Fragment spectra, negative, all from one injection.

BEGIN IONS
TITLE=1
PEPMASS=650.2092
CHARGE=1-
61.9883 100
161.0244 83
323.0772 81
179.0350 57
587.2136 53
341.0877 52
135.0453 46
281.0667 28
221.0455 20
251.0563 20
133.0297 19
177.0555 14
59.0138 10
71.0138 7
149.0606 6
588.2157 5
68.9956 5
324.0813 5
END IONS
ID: Tentative composition C30H36NO15-. (p = 0.81). Energy setting: 27.5.
Peak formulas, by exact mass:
m/z 59.0138 C2H3O2-
m/z 71.0138 C3H3O2-
m/z 133.0297 C8H5O2-
m/z 135.0453 C8H7O2-
m/z 149.0606 C9H9O2-
m/z 161.0244 C9H5O3-
m/z 177.0555 C10H9O3-
m/z 179.0350 C9H7O4-
m/z 221.0455 C11H9O5-
m/z 251.0563 C12H11O6-
m/z 281.0667 C13H13O7-
m/z 323.0772 C15H15O8-
m/z 341.0877 C15H17O9-

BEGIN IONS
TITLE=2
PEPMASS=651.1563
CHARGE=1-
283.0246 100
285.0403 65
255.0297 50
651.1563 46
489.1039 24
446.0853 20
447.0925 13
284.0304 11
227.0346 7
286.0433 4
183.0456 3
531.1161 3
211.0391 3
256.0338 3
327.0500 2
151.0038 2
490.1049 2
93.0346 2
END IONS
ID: Ion C29H31O17-, likely [M-H]- of C29H32O17; structure open. Class: Flavonoids. (p = 1.00). Energy setting: 27.5.
Peak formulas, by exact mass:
m/z 227.0346 C13H7O4-
m/z 285.0403 C15H9O6-
m/z 446.0853 C21H18O11-•
m/z 447.0925 C21H19O11-
m/z 489.1039 C23H21O12- (loss of C6H10O5)
m/z 651.1563 C29H31O17- (precursor)
Chance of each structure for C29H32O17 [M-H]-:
CC(=O)OCC1OC(Oc2c(-c3ccc(O)cc3)oc3cc(OC4OC(CO)C(O)C(O)C4O)cc(O)c3c2=O)C(O)C(O)C1O, p=0.24
2''-Acetylpaeonoside, CC(=O)OC1C(Oc2c(-c3ccc(O)cc3)oc3cc(OC4OC(CO)C(O)C(O)C4O)cc(O)c3c2=O)OC(CO)C(O)C1O, p=0.10
something else, p=0.66

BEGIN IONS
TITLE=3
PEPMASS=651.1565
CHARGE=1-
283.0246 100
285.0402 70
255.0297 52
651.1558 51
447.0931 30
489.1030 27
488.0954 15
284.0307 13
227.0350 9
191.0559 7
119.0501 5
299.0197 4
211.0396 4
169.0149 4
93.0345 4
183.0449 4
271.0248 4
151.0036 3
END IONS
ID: Ion C29H31O17-, likely [M-H]- of C29H32O17; structure open. Class: Flavonoids. (p = 0.98). Energy setting: 27.5.
Peak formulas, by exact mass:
m/z 119.0501 C8H7O-
m/z 191.0559 C7H11O6-
m/z 211.0396 C13H7O3-
m/z 227.0350 C13H7O4-
m/z 285.0402 C15H9O6-
m/z 447.0931 C21H19O11-
m/z 488.0954 C23H20O12-•
m/z 489.1030 C23H21O12- (loss of C6H10O5)
m/z 651.1558 C29H31O17- (precursor)
Chance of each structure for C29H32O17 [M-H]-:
CC(=O)OCC1OC(Oc2c(-c3ccc(O)cc3)oc3cc(OC4OC(CO)C(O)C(O)C4O)cc(O)c3c2=O)C(O)C(O)C1O, p=0.24
2''-Acetylpaeonoside, CC(=O)OC1C(Oc2c(-c3ccc(O)cc3)oc3cc(OC4OC(CO)C(O)C(O)C4O)cc(O)c3c2=O)OC(CO)C(O)C1O, p=0.10
something else, p=0.66

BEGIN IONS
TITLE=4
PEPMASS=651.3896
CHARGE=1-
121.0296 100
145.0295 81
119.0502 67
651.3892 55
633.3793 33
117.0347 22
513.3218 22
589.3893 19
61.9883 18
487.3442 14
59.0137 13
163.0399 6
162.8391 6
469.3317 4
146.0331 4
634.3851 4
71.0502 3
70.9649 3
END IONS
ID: Composition C39H55O8-; not identified further. (p = 0.98). Energy setting: 27.5.
Peak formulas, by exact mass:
m/z 59.0137 C2H3O2-
m/z 117.0347 C8H5O-
m/z 119.0502 C8H7O-
m/z 121.0296 C7H5O2-
m/z 145.0295 C9H5O2-
m/z 163.0399 C9H7O3-
m/z 469.3317 C30H45O4- (loss of C9H10O4)
m/z 487.3442 C30H47O5- (loss of C9H8O3)
m/z 513.3218 C31H45O6- (loss of C8H10O2)
m/z 589.3893 C38H53O5- (loss of CH2O3)
m/z 633.3793 C39H53O7- (loss of H2O)
m/z 651.3892 C39H55O8- (precursor)

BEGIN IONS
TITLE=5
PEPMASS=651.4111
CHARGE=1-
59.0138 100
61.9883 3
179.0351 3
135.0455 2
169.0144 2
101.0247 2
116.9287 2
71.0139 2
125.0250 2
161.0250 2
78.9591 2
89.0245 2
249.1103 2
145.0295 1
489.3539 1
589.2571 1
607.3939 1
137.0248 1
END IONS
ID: Composition C36H59O10-; not identified further. (p = 0.99). Energy setting: 27.5.
Peak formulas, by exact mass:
m/z 59.0138 C2H3O2-
Chance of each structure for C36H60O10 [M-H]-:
Fumihopaside A, CC(O)(C(=O)O)C1CCC2(C)C1CCC1(C)C2CCC2C3(C)CCC(O)C(C)(COC4OC(CO)C(O)C(O)C4O)C3CCC21C, p=0.10
something else, p=0.90

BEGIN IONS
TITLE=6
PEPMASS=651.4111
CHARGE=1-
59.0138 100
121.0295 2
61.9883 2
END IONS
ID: Composition C36H59O10-; not identified further. (p = 0.99). Energy setting: 27.5.
Peak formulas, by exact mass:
m/z 59.0138 C2H3O2-
Chance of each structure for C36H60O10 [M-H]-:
Fumihopaside A, CC(O)(C(=O)O)C1CCC2(C)C1CCC1(C)C2CCC2C3(C)CCC(O)C(C)(COC4OC(CO)C(O)C(O)C4O)C3CCC21C, p=0.10
something else, p=0.90

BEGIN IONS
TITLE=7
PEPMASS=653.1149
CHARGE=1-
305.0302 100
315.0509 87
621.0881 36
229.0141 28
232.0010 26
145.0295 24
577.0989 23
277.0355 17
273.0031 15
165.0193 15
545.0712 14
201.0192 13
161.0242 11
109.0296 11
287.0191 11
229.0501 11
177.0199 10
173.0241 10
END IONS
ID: Ion C31H25O16-, likely [M-H]- of C31H26O16; structure open. (p = 0.95). Energy setting: 27.5.
Peak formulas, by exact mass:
m/z 109.0296 C6H5O2-
m/z 145.0295 C9H5O2-
m/z 161.0242 C9H5O3-
m/z 165.0193 C8H5O4-
m/z 177.0199 C9H5O4-
m/z 229.0501 C13H9O4-
m/z 277.0355 C13H9O7-
m/z 305.0302 C14H9O8-
m/z 315.0509 C16H11O7-
m/z 577.0989 C29H21O13- (loss of C2H4O3)
m/z 621.0881 C30H21O15- (loss of CH4O)

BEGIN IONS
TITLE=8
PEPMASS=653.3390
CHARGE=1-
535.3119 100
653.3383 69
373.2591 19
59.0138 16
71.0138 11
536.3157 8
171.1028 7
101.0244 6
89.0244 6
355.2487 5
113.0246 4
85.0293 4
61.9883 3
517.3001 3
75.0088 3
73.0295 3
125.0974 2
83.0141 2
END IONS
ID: Ion C30H53O15-, likely [M-H]- of C30H54O15; structure open. (p = 0.95). Energy setting: 27.5.
Peak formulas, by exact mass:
m/z 59.0138 C2H3O2-
m/z 71.0138 C3H3O2-
m/z 89.0244 C3H5O3-
m/z 101.0244 C4H5O3-
m/z 113.0246 C5H5O3-
m/z 171.1028 C9H15O3-
m/z 355.2487 C20H35O5-
m/z 373.2591 C20H37O6-
m/z 535.3119 C26H47O11- (loss of C4H6O4)
m/z 653.3383 C30H53O15- (precursor)

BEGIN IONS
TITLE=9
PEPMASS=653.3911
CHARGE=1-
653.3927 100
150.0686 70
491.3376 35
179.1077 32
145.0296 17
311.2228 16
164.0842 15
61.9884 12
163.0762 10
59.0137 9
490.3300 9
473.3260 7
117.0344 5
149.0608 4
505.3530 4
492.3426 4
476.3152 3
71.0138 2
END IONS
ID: Composition C35H57O11-; not identified further. Class: Prenol lipids. (p = 0.99). Energy setting: 27.5.
Peak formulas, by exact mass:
m/z 59.0137 C2H3O2-
m/z 117.0344 C8H5O-
m/z 145.0296 C9H5O2-
m/z 149.0608 C9H9O2-
m/z 150.0686 C9H10O2-•
m/z 163.0762 C10H11O2-
m/z 164.0842 C10H12O2-•
m/z 179.1077 C11H15O2-
m/z 311.2228 C18H31O4-
m/z 490.3300 C29H46O6-•
m/z 491.3376 C29H47O6- (loss of C6H10O5)
m/z 505.3530 C30H49O6- (loss of C5H8O5)
m/z 653.3927 C35H57O11- (precursor)

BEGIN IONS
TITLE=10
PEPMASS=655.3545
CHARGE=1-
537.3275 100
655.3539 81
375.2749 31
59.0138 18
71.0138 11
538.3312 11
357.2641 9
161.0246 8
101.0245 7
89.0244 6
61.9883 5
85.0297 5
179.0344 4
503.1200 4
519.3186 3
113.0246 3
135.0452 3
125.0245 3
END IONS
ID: Ion C30H55O15-, likely [M-H]- of C30H56O15; structure open. (p = 0.95). Energy setting: 27.5.
Peak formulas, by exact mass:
m/z 59.0138 C2H3O2-
m/z 71.0138 C3H3O2-
m/z 85.0297 C4H5O2-
m/z 89.0244 C3H5O3-
m/z 101.0245 C4H5O3-
m/z 161.0246 C9H5O3-
m/z 357.2641 C20H37O5-
m/z 375.2749 C20H39O6-
m/z 537.3275 C26H49O11- (loss of C4H6O4)
m/z 655.3539 C30H55O15- (precursor)

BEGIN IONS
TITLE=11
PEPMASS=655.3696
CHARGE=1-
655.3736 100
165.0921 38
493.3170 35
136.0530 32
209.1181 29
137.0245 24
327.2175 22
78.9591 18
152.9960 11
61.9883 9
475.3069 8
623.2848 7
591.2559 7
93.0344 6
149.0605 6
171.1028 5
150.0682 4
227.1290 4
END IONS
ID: Composition C34H55O12-; not identified further. (p = 0.97). Energy setting: 27.5.
Peak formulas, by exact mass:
m/z 93.0344 C6H5O-
m/z 136.0530 C8H8O2-•
m/z 137.0245 C7H5O3-
m/z 149.0605 C9H9O2-
m/z 150.0682 C9H10O2-•
m/z 165.0921 C10H13O2-
m/z 171.1028 C9H15O3-
m/z 209.1181 C12H17O3-
m/z 227.1290 C12H19O4-
m/z 327.2175 C18H31O5-
m/z 475.3069 C28H43O6- (loss of C6H12O6)
m/z 493.3170 C28H45O7- (loss of C6H10O5)
m/z 655.3736 C34H55O12- (precursor)

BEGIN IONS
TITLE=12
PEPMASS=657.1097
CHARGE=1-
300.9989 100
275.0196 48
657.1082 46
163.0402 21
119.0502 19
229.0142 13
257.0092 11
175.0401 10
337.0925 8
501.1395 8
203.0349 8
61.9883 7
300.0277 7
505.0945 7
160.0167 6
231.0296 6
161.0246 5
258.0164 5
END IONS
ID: Ion C30H25O17-, likely [M-H]- of C30H26O17; structure open. Class: Tannins. (p = 0.99). Energy setting: 27.5.
Peak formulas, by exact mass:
m/z 119.0502 C8H7O-
m/z 161.0246 C9H5O3-
m/z 163.0402 C9H7O3-
m/z 175.0401 C10H7O3-
m/z 203.0349 C11H7O4-
m/z 231.0296 C12H7O5-
m/z 275.0196 C13H7O7-
m/z 337.0925 C16H17O8-
m/z 657.1082 C30H25O17- (precursor)
Chance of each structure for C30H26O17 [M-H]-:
COc1cc(C=CC(=O)OCC2OC(O)C3OC(=O)c4cc(O)c(O)c(O)c4-c4c(cc(O)c(O)c4O)C(=O)OC3C2O)ccc1O (in silico), p=0.13
COc1cc(C=CC(=O)OCC(O)C(O)C2OC(=O)c3cc(O)c(O)c(O)c3-c3c(cc(O)c(O)c3O)C(=O)OC2C=O)ccc1O (in silico), p=0.03
something else, p=0.84

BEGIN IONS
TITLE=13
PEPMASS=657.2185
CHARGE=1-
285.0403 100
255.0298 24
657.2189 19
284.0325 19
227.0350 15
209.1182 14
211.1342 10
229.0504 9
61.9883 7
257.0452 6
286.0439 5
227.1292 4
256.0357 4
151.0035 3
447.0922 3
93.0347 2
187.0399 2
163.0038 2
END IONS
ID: Ion C33H37O14-, likely [M-H]- of C33H38O14; structure open. (p = 0.93). Energy setting: 27.5.
Peak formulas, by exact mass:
m/z 209.1182 C12H17O3-
m/z 211.1342 C12H19O3-
m/z 227.0350 C13H7O4-
m/z 229.0504 C13H9O4-
m/z 257.0452 C14H9O5-
m/z 284.0325 C15H8O6-•
m/z 285.0403 C15H9O6-
m/z 657.2189 C33H37O14- (precursor)

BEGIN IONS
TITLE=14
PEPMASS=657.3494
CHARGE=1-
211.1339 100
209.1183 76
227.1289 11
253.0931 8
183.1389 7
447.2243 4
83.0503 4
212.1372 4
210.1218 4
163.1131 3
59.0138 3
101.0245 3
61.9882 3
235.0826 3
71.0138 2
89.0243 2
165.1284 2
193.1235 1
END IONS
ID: Tentative composition C33H53O13-. (p = 0.83). Energy setting: 27.5.
Peak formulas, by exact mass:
m/z 183.1389 C11H19O2-
m/z 209.1183 C12H17O3-
m/z 211.1339 C12H19O3-
m/z 227.1289 C12H19O4-
m/z 253.0931 C9H17O8-
m/z 447.2243 C21H35O10-

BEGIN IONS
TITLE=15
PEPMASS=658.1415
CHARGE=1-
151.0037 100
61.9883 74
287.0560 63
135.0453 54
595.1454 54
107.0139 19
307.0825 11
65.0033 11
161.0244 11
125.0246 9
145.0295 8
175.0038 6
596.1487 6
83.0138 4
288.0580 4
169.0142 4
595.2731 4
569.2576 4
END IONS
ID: The ion is best explained as C30H28NO16-. Energy setting: 27.5.
Peak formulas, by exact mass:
m/z 65.0033 C4HO-
m/z 83.0138 C4H3O2-
m/z 125.0246 C6H5O3-
m/z 135.0453 C8H7O2-
m/z 145.0295 C9H5O2-
m/z 161.0244 C9H5O3-
m/z 169.0142 C7H5O5-
m/z 287.0560 C15H11O6-
m/z 307.0825 C15H15O7-

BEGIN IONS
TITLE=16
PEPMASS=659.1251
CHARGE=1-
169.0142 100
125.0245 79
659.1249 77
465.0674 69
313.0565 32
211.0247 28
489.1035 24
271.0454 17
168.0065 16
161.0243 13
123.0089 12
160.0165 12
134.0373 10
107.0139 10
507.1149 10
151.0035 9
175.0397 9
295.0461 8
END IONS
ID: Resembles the [M-H]- spectrum of 6-O-p-Coumaroyl-1,2-digalloylglucose (O=C(C=Cc1ccc(O)cc1)OCC1OC(OC(=O)c2cc(O)c(O)c(O)c2)C(OC(=O)c2cc(O)c(O)c(O)c2)C(O)C1O, m/z 629.1148); the precursor differs by +CH2O. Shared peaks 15, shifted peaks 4. Formula C30H28O17, [M-H]-. The scaffold is a hypothesis. Energy setting: 27.5.
Peak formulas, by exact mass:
m/z 125.0245 C6H5O3-
m/z 168.0065 C7H4O5-•
m/z 169.0142 C7H5O5-
m/z 175.0397 C10H7O3-
m/z 211.0247 C9H7O6-
m/z 271.0454 C11H11O8-
m/z 313.0565 C13H13O9-
m/z 465.0674 C20H17O13- (loss of C10H10O4)
m/z 659.1249 C30H27O17- (precursor)

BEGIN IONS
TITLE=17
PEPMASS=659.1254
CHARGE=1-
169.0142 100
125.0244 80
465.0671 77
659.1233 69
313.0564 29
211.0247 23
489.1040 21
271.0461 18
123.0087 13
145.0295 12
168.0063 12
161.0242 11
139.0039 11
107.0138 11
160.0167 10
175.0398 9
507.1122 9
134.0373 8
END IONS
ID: Ion C30H27O17-, likely [M-H]- of C30H28O17; structure open. (p = 0.98). Energy setting: 27.5.
Peak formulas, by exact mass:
m/z 125.0244 C6H5O3-
m/z 145.0295 C9H5O2-
m/z 161.0242 C9H5O3-
m/z 168.0063 C7H4O5-•
m/z 169.0142 C7H5O5-
m/z 175.0398 C10H7O3-
m/z 211.0247 C9H7O6-
m/z 271.0461 C11H11O8-
m/z 313.0564 C13H13O9-
m/z 465.0671 C20H17O13- (loss of C10H10O4)
m/z 489.1040 C23H21O12- (loss of C7H6O5)
m/z 659.1233 C30H27O17- (precursor)

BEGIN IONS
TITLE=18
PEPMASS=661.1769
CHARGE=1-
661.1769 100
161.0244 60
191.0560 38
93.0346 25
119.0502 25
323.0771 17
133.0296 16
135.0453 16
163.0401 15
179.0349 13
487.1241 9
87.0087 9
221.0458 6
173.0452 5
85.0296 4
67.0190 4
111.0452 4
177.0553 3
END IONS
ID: Ion C31H33O16-, likely [M-H]- of C31H34O16; structure open. Class: Organooxygen compounds. (p = 0.99). Energy setting: 27.5.
Peak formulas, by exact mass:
m/z 67.0190 C4H3O-
m/z 85.0296 C4H5O2-
m/z 87.0087 C3H3O3-
m/z 93.0346 C6H5O-
m/z 111.0452 C6H7O2-
m/z 119.0502 C8H7O-
m/z 133.0296 C8H5O2-
m/z 135.0453 C8H7O2-
m/z 161.0244 C9H5O3-
m/z 163.0401 C9H7O3-
m/z 173.0452 C7H9O5-
m/z 177.0553 C10H9O3-
m/z 179.0349 C9H7O4-
m/z 191.0560 C7H11O6-
m/z 221.0458 C11H9O5-
m/z 323.0771 C15H15O8-
m/z 487.1241 C24H23O11- (loss of C7H10O5)
m/z 661.1769 C31H33O16- (precursor)
Chance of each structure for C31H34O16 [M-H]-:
O=C(C=Cc1ccc(O)c(O)c1)OCC1OC(Oc2ccc(C=CC(=O)OC3CC(O)(C(=O)O)CC(O)C3O)cc2)C(O)C(O)C1O (in silico), p=0.13
something else, p=0.87

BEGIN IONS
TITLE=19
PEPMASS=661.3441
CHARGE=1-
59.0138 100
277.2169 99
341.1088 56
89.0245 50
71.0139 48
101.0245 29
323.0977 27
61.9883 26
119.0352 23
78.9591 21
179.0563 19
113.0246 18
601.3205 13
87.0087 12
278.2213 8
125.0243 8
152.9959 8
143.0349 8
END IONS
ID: Composition C32H53O14-; not identified further. (p = 0.93). Energy setting: 27.5.
Peak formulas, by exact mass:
m/z 59.0138 C2H3O2-
m/z 71.0139 C3H3O2-
m/z 87.0087 C3H3O3-
m/z 89.0245 C3H5O3-
m/z 101.0245 C4H5O3-
m/z 113.0246 C5H5O3-
m/z 119.0352 C4H7O4-
m/z 125.0243 C6H5O3-
m/z 143.0349 C6H7O4-
m/z 179.0563 C6H11O6-
m/z 277.2169 C18H29O2-
m/z 341.1088 C12H21O11-

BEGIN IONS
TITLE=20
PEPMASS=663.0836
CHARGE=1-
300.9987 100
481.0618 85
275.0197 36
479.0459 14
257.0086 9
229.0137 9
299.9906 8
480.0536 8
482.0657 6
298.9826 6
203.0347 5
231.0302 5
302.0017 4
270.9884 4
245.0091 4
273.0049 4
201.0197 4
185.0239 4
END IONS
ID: Ion C28H23O19-, likely [M-H]- of C28H24O19; structure open. Class: Tannins. (p = 0.98). Energy setting: 27.5.
Peak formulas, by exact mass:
m/z 203.0347 C11H7O4-
m/z 231.0302 C12H7O5-
m/z 275.0197 C13H7O7-
m/z 479.0459 C20H15O14- (loss of C8H8O5)
m/z 481.0618 C20H17O14- (loss of C8H6O5)

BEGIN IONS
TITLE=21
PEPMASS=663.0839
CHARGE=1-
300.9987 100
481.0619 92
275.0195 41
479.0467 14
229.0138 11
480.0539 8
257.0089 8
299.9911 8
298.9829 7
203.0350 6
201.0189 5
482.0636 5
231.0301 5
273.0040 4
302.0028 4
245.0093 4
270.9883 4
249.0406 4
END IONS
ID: Ion C28H23O19-, likely [M-H]- of C28H24O19; structure open. Class: Tannins. (p = 0.98). Energy setting: 27.5.
Peak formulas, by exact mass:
m/z 203.0350 C11H7O4-
m/z 231.0301 C12H7O5-
m/z 275.0195 C13H7O7-
m/z 479.0467 C20H15O14- (loss of C8H8O5)
m/z 481.0619 C20H17O14- (loss of C8H6O5)

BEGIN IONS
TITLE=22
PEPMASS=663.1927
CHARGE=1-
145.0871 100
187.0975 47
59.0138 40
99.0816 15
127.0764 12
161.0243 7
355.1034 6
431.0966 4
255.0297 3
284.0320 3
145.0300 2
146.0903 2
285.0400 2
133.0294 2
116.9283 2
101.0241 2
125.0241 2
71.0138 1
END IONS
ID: Formula only (level 4): C31H36O16, [M-H]-. Energy setting: 27.5.
Peak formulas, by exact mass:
m/z 59.0138 C2H3O2-
m/z 99.0816 C6H11O-
m/z 127.0764 C7H11O2-
m/z 145.0871 C7H13O3-
m/z 161.0243 C9H5O3-
m/z 187.0975 C9H15O4-
m/z 355.1034 C16H19O9-

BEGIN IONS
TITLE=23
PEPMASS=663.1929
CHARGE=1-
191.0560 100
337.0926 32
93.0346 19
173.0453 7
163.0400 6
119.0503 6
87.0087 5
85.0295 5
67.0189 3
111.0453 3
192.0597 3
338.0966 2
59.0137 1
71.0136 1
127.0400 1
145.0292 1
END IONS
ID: Tentative composition C31H35O16-. (p = 0.72). Energy setting: 27.5.
Peak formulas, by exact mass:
m/z 85.0295 C4H5O2-
m/z 87.0087 C3H3O3-
m/z 93.0346 C6H5O-
m/z 119.0503 C8H7O-
m/z 163.0400 C9H7O3-
m/z 173.0453 C7H9O5-
m/z 191.0560 C7H11O6-
m/z 337.0926 C16H17O8-

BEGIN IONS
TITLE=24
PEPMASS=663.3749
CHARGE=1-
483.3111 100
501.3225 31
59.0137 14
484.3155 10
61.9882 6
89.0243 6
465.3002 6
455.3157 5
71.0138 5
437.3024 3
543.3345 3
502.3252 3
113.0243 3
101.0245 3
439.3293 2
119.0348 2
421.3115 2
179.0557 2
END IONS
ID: Ion C36H55O11-, likely [M-H]- of C36H56O11; structure open. (p = 0.96). Energy setting: 27.5.
Peak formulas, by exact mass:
m/z 59.0137 C2H3O2-
m/z 71.0138 C3H3O2-
m/z 89.0243 C3H5O3-
m/z 465.3002 C30H41O4- (loss of C6H14O7)
m/z 483.3111 C30H43O5- (loss of C6H12O6)
m/z 501.3225 C30H45O6- (loss of C6H10O5)

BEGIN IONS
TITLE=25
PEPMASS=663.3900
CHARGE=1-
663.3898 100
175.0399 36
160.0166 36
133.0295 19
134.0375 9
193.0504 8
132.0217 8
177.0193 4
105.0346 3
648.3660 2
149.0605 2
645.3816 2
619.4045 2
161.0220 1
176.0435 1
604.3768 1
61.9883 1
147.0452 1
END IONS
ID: Ion C40H55O8-, likely [M-H]- of C40H56O8; structure open. (p = 0.99). Energy setting: 27.5.
Peak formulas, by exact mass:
m/z 105.0346 C7H5O-
m/z 133.0295 C8H5O2-
m/z 134.0375 C8H6O2-•
m/z 149.0605 C9H9O2-
m/z 175.0399 C10H7O3-
m/z 177.0193 C9H5O4-
m/z 193.0504 C10H9O4-
m/z 645.3816 C40H53O7- (loss of H2O)
m/z 663.3898 C40H55O8- (precursor)
Chance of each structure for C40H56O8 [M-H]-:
3-O-trans-Feruloyleuscaphic acid, COc1cc(C=CC(=O)OC2C(O)CC3(C)C(CCC4(C)C3CC=C3C5C(C(=O)O)(CCC(C)C5(C)O)CCC34C)C2(C)C)ccc1O, p=0.08
COc1cc(C=CC(=O)OCC2(C)C(O)CCC3(C)C2CCC2(C)C3CC=C3C4C(C(=O)O)(CCC(C)C4(C)O)CCC32C)ccc1O, p=0.04
something else, p=0.88

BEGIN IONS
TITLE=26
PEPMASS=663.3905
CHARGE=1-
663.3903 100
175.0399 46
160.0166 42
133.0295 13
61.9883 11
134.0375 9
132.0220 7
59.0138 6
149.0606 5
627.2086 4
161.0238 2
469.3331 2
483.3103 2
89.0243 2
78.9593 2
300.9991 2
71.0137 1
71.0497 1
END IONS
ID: Composition C40H55O8-; not identified further. (p = 0.99). Energy setting: 27.5.
Peak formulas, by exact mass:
m/z 59.0138 C2H3O2-
m/z 133.0295 C8H5O2-
m/z 134.0375 C8H6O2-•
m/z 149.0606 C9H9O2-
m/z 161.0238 C9H5O3-
m/z 175.0399 C10H7O3-
m/z 469.3331 C30H45O4- (loss of C10H10O4)
m/z 663.3903 C40H55O8- (precursor)

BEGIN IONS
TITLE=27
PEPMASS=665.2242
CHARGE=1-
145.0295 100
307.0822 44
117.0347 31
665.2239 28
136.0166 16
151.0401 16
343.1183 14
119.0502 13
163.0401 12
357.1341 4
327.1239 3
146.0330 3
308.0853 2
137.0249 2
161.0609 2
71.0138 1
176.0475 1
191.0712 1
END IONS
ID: Ion C35H37O13-, likely [M-H]- of C35H38O13; structure open. (p = 1.00). Energy setting: 27.5.
Peak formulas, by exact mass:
m/z 117.0347 C8H5O-
m/z 119.0502 C8H7O-
m/z 136.0166 C7H4O3-•
m/z 145.0295 C9H5O2-
m/z 151.0401 C8H7O3-
m/z 163.0401 C9H7O3-
m/z 307.0822 C15H15O7-
m/z 343.1183 C19H19O6-
m/z 665.2239 C35H37O13- (precursor)

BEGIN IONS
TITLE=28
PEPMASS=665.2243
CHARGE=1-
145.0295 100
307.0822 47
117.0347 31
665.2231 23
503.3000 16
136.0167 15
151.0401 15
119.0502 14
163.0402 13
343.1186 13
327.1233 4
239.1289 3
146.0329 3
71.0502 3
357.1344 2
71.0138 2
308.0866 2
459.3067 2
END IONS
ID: Ion C35H37O13-, likely [M-H]- of C35H38O13; structure open. (p = 0.99). Energy setting: 27.5.
Peak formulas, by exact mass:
m/z 117.0347 C8H5O-
m/z 119.0502 C8H7O-
m/z 136.0167 C7H4O3-•
m/z 145.0295 C9H5O2-
m/z 151.0401 C8H7O3-
m/z 163.0402 C9H7O3-
m/z 307.0822 C15H15O7-
m/z 343.1186 C19H19O6-
m/z 665.2231 C35H37O13- (precursor)

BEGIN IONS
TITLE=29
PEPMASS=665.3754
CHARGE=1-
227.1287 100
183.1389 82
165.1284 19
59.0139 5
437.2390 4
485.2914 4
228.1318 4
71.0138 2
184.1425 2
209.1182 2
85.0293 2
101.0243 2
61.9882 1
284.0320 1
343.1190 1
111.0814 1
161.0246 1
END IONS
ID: Level 4: C32H57O14-. Energy setting: 27.5.
Peak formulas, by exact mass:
m/z 59.0139 C2H3O2-
m/z 165.1284 C11H17O-
m/z 183.1389 C11H19O2-
m/z 227.1287 C12H19O4-
m/z 437.2390 C20H37O10-

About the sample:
Source given for the study: Rosa multiflora
Instrument: Q Exactive
Study: Reference metabolome of Rosa multiflora, several tissues, redundant spectra removed
